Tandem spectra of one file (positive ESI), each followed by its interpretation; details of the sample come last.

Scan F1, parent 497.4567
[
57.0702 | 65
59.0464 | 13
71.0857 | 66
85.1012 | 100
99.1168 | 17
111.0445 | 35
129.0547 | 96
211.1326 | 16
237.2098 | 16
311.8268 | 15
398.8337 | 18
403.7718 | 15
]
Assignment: Ion formula C31H61O4+; adduct and structure open. Likely class: Fatty Acyls. Confidence 0.99.
Peak formulas, by exact mass: 57.0702: C4H9+; 71.0857: C5H11+; 85.1012: C6H13+; 99.1168: C7H15+; 111.0445: C6H7O2+; 129.0547: C6H9O3+; 211.1326: C12H19O3+

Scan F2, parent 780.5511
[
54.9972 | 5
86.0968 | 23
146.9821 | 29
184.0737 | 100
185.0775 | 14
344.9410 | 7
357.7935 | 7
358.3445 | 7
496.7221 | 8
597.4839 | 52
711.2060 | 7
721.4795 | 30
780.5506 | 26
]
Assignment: Ion formula C42H80NNaO8P+; adduct and structure open. Likely class: Glycerophospholipids. Confidence 0.99.
Peak formulas, by exact mass: 86.0968: C5H12N+; 146.9821: C2H5NaO4P+; 358.3445: C23H45NNa+; 721.4795: C39H71NaO8P+ loss of C3H9N; 780.5506: C42H80NNaO8P+ (precursor)

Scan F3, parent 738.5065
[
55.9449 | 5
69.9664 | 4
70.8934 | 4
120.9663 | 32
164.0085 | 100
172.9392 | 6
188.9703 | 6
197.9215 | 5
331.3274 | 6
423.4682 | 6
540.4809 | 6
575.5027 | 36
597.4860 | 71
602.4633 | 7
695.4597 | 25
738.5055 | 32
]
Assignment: Likely formula C39H74NO8P ([M+Na]+, ion C39H74NNaO8P+). Likely class: Glycerophospholipids. Confidence 0.92.
Peak formulas, by exact mass: 164.0085: C2H8NNaO4P+; 597.4860: C37H66NaO4+ loss of C2H8NO4P; 738.5055: C39H74NNaO8P+ (precursor)

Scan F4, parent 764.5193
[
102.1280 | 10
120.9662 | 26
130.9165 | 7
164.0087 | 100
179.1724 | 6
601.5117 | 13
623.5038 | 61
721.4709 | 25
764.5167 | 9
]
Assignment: Likely formula C41H76NO8P ([M+Na]+, ion C41H76NNaO8P+). Likely class: Glycerophospholipids. Confidence 0.98.
Peak formulas, by exact mass: 102.1280: C6H16N+; 164.0087: C2H8NNaO4P+; 764.5167: C41H76NNaO8P+ (precursor)

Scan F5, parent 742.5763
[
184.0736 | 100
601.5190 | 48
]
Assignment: Lipid: PC O-34:3 (C42H80NO7P, [M+H]+).
Peak formulas, by exact mass: 184.0736: C5H15NO4P+; 601.5190: C39H69O4+ loss of C3H12NO3P

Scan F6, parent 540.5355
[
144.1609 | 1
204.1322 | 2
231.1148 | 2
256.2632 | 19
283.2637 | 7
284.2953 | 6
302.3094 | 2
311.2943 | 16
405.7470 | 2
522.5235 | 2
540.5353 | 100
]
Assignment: Ion formula C34H70NO3+; adduct and structure open. Confidence 0.99.
Peak formulas, by exact mass: 256.2632: C16H34NO+; 283.2637: C18H35O2+; 284.2953: C18H38NO+; 311.2943: C20H39O2+; 522.5235: C34H68NO2+ loss of H2O; 540.5353: C34H70NO3+ (precursor)

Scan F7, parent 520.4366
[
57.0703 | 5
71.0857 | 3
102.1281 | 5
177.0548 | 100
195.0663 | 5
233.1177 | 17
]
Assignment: Likely formula C32H54O4 ([M+NH4]+, ion C32H58NO4+). Confidence 0.97.
Peak formulas, by exact mass: 57.0703: C4H9+; 177.0548: C10H9O3+; 195.0663: C10H11O4+; 233.1177: C14H17O3+

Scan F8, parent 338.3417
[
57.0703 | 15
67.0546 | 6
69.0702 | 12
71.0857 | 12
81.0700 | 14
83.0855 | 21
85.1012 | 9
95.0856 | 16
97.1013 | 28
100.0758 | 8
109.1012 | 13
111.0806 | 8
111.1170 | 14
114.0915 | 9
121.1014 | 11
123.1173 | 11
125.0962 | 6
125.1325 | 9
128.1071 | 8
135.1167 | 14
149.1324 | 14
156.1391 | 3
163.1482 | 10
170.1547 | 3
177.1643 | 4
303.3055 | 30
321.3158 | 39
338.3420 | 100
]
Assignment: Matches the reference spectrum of FA 22:1 amide: C22H43NO, ion [M+H]+. Belongs to fatty acid amide.
Peak formulas, by exact mass: 57.0703: C4H9+; 67.0546: C5H7+; 69.0702: C5H9+; 71.0857: C5H11+; 81.0700: C6H9+; 83.0855: C6H11+; 85.1012: C6H13+; 95.0856: C7H11+; 97.1013: C7H13+; 100.0758: C5H10NO+; 109.1012: C8H13+; 111.0806: C7H11O+; 111.1170: C8H15+; 114.0915: C6H12NO+; 121.1014: C9H13+; 123.1173: C9H15+; 125.0962: C8H13O+; 125.1325: C9H17+; 128.1071: C7H14NO+; 135.1167: C10H15+; 149.1324: C11H17+ loss of C11H27NO; 156.1391: C9H18NO+ loss of C13H26; 163.1482: C12H19+ loss of C10H25NO; 170.1547: C10H20NO+ loss of C12H24; 177.1643: C13H21+ loss of C9H23NO; 303.3055: C22H39+ loss of H2O + NH3; 321.3158: C22H41O+ loss of NH3; 338.3420: C22H44NO+ (precursor)

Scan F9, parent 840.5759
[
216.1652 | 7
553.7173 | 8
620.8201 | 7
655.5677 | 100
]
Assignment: Ion formula C46H83NO10P+; adduct and structure open. Likely class: Glycerophospholipids. Confidence 0.95.
Peak formulas, by exact mass: 655.5677: C43H75O4+ loss of C3H8NO6P

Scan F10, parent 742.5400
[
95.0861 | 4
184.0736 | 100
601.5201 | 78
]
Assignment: Ion formula C41H77NO8P+; adduct and structure open. Likely class: Glycerophospholipids. Confidence 1.00.
Peak formulas, by exact mass: 95.0861: C7H11+; 184.0736: C5H15NO4P+; 601.5201: C39H69O4+ loss of C2H8NO4P

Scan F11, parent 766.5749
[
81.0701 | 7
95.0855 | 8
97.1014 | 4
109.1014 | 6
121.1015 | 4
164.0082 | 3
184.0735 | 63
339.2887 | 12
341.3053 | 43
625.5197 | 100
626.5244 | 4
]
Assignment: [M+H]+ of PC O-36:5, C44H80NO7P (rule-based lipid annotation). Only the total of carbons and double bonds is known.
Peak formulas, by exact mass: 81.0701: C6H9+; 95.0855: C7H11+; 109.1014: C8H13+; 184.0735: C5H15NO4P+; 339.2887: C21H39O3+; 341.3053: C21H41O3+

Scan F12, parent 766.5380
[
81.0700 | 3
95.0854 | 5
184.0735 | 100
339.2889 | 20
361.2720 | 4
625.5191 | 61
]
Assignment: Ion formula C43H77NO8P+; adduct and structure open. Likely class: Glycerophospholipids. Confidence 1.00.
Peak formulas, by exact mass: 95.0854: C7H11+; 184.0735: C5H15NO4P+; 339.2889: C21H39O3+; 625.5191: C41H69O4+ loss of C2H8NO4P

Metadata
Organism or sample type: Homo sapiens
Mass spectrometer: Thermo Q Exactive Orbitrap
Strain: 22Rv1
Extract: butanol-methanol 1:1
Genotype: THEM6 knockout 2 (CRISPR)
Material: prostate cancer cells
This injection: condition: 22rv1_T6_KO2; chromatography: Reversed phase; Acquity CSH C18 (100 x 2.1mm, 1.7um)
Data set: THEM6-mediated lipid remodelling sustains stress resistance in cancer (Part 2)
